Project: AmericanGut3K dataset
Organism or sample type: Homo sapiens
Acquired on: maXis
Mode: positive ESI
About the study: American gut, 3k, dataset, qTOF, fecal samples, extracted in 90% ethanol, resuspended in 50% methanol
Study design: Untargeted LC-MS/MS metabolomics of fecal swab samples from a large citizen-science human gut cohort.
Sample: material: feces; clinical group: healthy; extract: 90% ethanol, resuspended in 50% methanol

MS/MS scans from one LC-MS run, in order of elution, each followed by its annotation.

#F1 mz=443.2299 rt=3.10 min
m=114.104;h=122[C5H12N3+] m=131.131;h=55 m=207.081;h=44[C15H11O+] m=225.092;h=241[C15H13O2+] m=226.095;h=44 m=253.085;h=22 m=260.131;h=18[C15H18NO3+] m=267.103;h=53[C17H15O3+] m=268.108;h=22 m=285.112;h=61[C17H17O4+] m=384.185;h=48[C22H26NO5+ loss of CH5N3] m=425.217;h=31[C23H29N4O4+ loss of H2O] m=426.203;h=28[C23H28N3O5+ loss of NH3] m=443.229;h=999[C23H31N4O5+ precursor]
Best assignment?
Likely formula C23H30N4O5 ([M+H]+, ion C23H31N4O5+).

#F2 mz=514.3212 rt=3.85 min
m=80.054;h=248 m=89.060;h=999[C4H9O2+] m=124.080;h=224 m=133.087;h=964[C6H13O3+] m=144.079;h=225 m=166.090;h=196 m=177.112;h=622[C8H17O4+] m=188.104;h=188 m=199.125;h=206 m=215.128;h=640[C11H19O4+] m=216.131;h=235 m=479.284;h=303[C23H43O10+ loss of H2O + NH3] m=497.300;h=198[C23H45O11+ loss of NH3] m=514.324;h=215[C23H48NO11+ precursor]
Which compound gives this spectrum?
Likely formula C23H44O11 ([M+NH4]+, ion C23H48NO11+).
Chance of each structure for C23H44O11 [M+NH4]+: O=C(O)CCCCCCCC(=O)OCCOCCOCCOCCOCCOCCOCCO (in silico), p=0.18; not listed, p=0.82

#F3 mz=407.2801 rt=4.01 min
m=131.089;h=166 m=171.114;h=169 m=175.151;h=139 m=197.134;h=236[C15H17+] m=211.146;h=139 m=213.166;h=216[C16H21+] m=245.152;h=162 m=325.255;h=418[C23H33O+ loss of CH6O4] m=353.247;h=445[C24H33O2+ loss of 3 H2O] m=354.252;h=239 m=371.259;h=999[C24H35O3+ loss of 2 H2O] m=372.263;h=336 m=389.272;h=561[C24H37O4+ loss of H2O] m=407.282;h=169[C24H39O5+ precursor]
Identity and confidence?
The ion is C24H39O5+. Likely class: Steroids and steroid derivatives.
Chance of each structure for C24H38O5 [M+H]+: 3-alpha-7-beta-12-keto, CC(CCC(=O)O)C1CCC2C3C(O)CC4CC(O)CCC4(C)C3CC(=O)C12C, p=0.06; 3alpha,12beta-Dihydroxy-11-oxo-5beta-cholan-24-oic Acid, CC(CCC(=O)O)C1CCC2C3CCC4CC(O)CCC4(C)C3C(=O)C(O)C12C, p=0.04; 3alpha,9alpha-Dihydroxy-11-oxo-5beta-cholan-24-oic Acid, CC(CCC(=O)O)C1CCC2C3CCC4CC(O)CCC4(C)C3(O)C(=O)CC12C, p=0.04; not listed, p=0.86

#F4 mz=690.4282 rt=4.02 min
m=89.059;h=77[C4H9O2+] m=133.087;h=71[C6H13O3+] m=171.102;h=43[C9H15O3+] m=177.112;h=55[C8H17O4+] m=215.129;h=593[C11H19O4+] m=216.133;h=83 m=241.144;h=41[C13H21O4+] m=259.154;h=90[C13H23O5+] m=303.183;h=72[C15H27O6+] m=391.236;h=40 m=655.391;h=89[C31H59O14+ loss of H2O + NH3] m=673.396;h=83 m=674.403;h=82[C30H60NO15+ loss of CH4] m=690.427;h=999[C31H64NO15+ precursor]
Identity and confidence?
Likely formula C31H60O15 ([M+NH4]+, ion C31H64NO15+).
Chance of each structure for C31H60O15 [M+NH4]+: O=C(O)CCCCCCCC(=O)OCCOCCOCCOCCOCCOCCOCCOCCOCCOCCOCCO (in silico), p=0.19; not listed, p=0.81

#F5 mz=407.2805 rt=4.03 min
m=121.100;h=215 m=132.090;h=157 m=145.102;h=195[C11H13+] m=199.151;h=201[C15H19+] m=213.168;h=364 m=260.164;h=157 m=325.250;h=236 m=330.661;h=157 m=343.269;h=186 m=353.249;h=498[C24H33O2+ loss of 3 H2O] m=354.254;h=157 m=371.261;h=999[C24H35O3+ loss of 2 H2O] m=389.270;h=766[C24H37O4+ loss of H2O] m=390.271;h=303
What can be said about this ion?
The ion is C24H39O5+. Likely class: Steroids and steroid derivatives.

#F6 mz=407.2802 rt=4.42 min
m=159.119;h=165[C12H15+] m=197.134;h=330[C15H17+] m=213.169;h=165 m=243.136;h=203 m=245.150;h=190 m=271.178;h=190 m=307.246;h=252[C23H31+] m=325.253;h=157[C23H33O+ loss of CH6O4] m=353.250;h=999[C24H33O2+ loss of 3 H2O] m=369.241;h=577 m=370.249;h=193 m=371.260;h=335[C24H35O3+ loss of 2 H2O] m=388.257;h=170 m=389.272;h=868[C24H37O4+ loss of H2O]
Annotation?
The ion is C24H39O5+. Likely class: Steroids and steroid derivatives.

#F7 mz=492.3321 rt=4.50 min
m=120.066;h=119[C4H10NO3+] m=145.102;h=122[C11H13+] m=147.117;h=41[C11H15+] m=199.149;h=49[C15H19+] m=309.258;h=254[C23H33+] m=310.264;h=46 m=337.253;h=71 m=355.263;h=154[C24H35O2+] m=371.259;h=53[C24H35O3+] m=373.272;h=83[C24H37O3+] m=474.323;h=59[C28H44NO5+ loss of H2O] m=475.321;h=36 m=490.314;h=111 m=492.333;h=999[C28H46NO6+ precursor]
What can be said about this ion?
Likely formula C28H45NO6 ([M+H]+, ion C28H46NO6+). Likely class: Steroids and steroid derivatives.

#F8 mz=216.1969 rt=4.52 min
m=86.060;h=33 m=87.044;h=32 m=88.049;h=42 m=95.087;h=32 m=155.108;h=30 m=156.175;h=207[C10H22N+ loss of C2H4O2] m=161.133;h=29 m=172.169;h=37 m=174.186;h=937[C10H24NO+ loss of C2H2O] m=175.189;h=172 m=189.166;h=32 m=198.186;h=152[C12H24NO+ loss of H2O] m=198.222;h=37 m=216.196;h=999[C12H26NO2+ precursor]
Annotation?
Likely formula C12H25NO2 ([M+H]+, ion C12H26NO2+). Likely class: Carboxylic acids and derivatives.
Chance of each structure for C12H25NO2 [M+H]+: CCCCCCCCN(CCO)C(C)=O (in silico), p=0.20; not listed, p=0.80

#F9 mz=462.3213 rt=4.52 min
m=106.052;h=85 m=119.085;h=81[C9H11+] m=145.104;h=93 m=161.130;h=116 m=201.166;h=82[C15H21+] m=309.260;h=261[C23H33+] m=327.268;h=159[C23H35O+] m=337.254;h=280[C24H33O+] m=355.264;h=238[C24H35O2+] m=373.285;h=118 m=442.314;h=86 m=444.312;h=76[C27H42NO4+ loss of H2O] m=460.314;h=93 m=462.326;h=999[C27H44NO5+ precursor]
Identity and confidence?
The ion is C27H44NO5+. Likely class: Steroids and steroid derivatives.

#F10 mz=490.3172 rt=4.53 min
m=120.066;h=109[C4H10NO3+] m=145.101;h=88[C11H13+] m=149.133;h=46[C11H17+] m=213.167;h=46[C16H21+] m=309.257;h=195[C23H33+] m=310.261;h=52 m=325.254;h=118[C23H33O+] m=353.246;h=45 m=355.265;h=105[C24H35O2+] m=371.257;h=119[C24H35O3+] m=373.277;h=42[C24H37O3+] m=472.304;h=59[C28H42NO5+ loss of H2O] m=474.322;h=89 m=490.316;h=999[C28H44NO6+ precursor]
What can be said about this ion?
The ion is C28H44NO6+. Likely class: Steroids and steroid derivatives.

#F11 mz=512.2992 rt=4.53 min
m=87.041;h=51 m=109.101;h=69[C8H13+] m=142.049;h=48 m=203.145;h=45[C14H19O+] m=265.109;h=87[C14H17O5+] m=268.185;h=154 m=269.162;h=44 m=355.228;h=48 m=363.182;h=56 m=363.296;h=43 m=393.244;h=48 m=450.289;h=45 m=457.291;h=61[C26H42NaO5+ loss of C2HNO] m=512.302;h=999[C28H43NNaO6+ precursor]
Best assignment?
The ion is C28H43NNaO6+. Likely class: Steroids and steroid derivatives. Another ion of the same compound would help confirm this.

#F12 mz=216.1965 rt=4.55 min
m=79.056;h=33 m=85.939;h=31 m=86.061;h=34 m=87.044;h=131[C4H7O2+] m=156.176;h=256[C10H22N+ loss of C2H4O2] m=157.179;h=42 m=158.929;h=34 m=170.164;h=60 m=174.185;h=999[C10H24NO+ loss of C2H2O] m=175.191;h=38 m=180.992;h=34 m=198.186;h=168[C12H24NO+ loss of H2O] m=216.197;h=833[C12H26NO2+ precursor]
Best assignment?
Likely formula C12H25NO2 ([M+H]+, ion C12H26NO2+). Likely class: Carboxylic acids and derivatives.
Chance of each structure for C12H25NO2 [M+H]+: CCCCCCCCN(CCO)C(C)=O (in silico), p=0.20; not listed, p=0.80
